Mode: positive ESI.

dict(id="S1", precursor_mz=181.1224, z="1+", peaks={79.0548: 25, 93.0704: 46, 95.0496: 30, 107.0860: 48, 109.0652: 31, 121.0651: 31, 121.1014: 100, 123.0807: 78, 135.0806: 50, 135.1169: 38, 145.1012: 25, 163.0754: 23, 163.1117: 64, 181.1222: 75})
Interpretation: Fragments: 163.1117 C11H15O+, 135.0806 C9H11O+. The ion is C11H17O2+. Eluted at 349 s.

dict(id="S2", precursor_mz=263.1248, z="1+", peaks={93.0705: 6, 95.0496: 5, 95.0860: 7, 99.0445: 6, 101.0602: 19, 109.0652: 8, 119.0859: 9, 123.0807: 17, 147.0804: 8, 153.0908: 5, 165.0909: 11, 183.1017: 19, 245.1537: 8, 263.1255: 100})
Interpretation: The ion is C13H20NaO4+. This ion alone may not settle the call. Eluted at 349 s.

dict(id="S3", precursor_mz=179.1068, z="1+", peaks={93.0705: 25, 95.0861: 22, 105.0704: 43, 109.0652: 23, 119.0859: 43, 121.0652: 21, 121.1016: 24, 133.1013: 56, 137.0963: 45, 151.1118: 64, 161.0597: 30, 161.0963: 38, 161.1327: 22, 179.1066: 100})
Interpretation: Fragment formulas: 161.0963 C11H13O+, 151.1118 C10H15O+, 137.0963 C9H13O+, 133.1013 C10H13+, 119.0859 C9H11+, 105.0704 C8H9+. The ion is C11H15O2+. Eluted at 349 s.

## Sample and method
Source given for the study: Lingulodinium
Mass spectrometer: Q Exactive
Study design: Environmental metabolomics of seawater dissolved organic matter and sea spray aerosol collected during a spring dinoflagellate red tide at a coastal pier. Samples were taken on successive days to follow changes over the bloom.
Method: positive mode
Setting: coastal pier, red tide bloom
Material: sea spray aerosol (PPL extracted)
Data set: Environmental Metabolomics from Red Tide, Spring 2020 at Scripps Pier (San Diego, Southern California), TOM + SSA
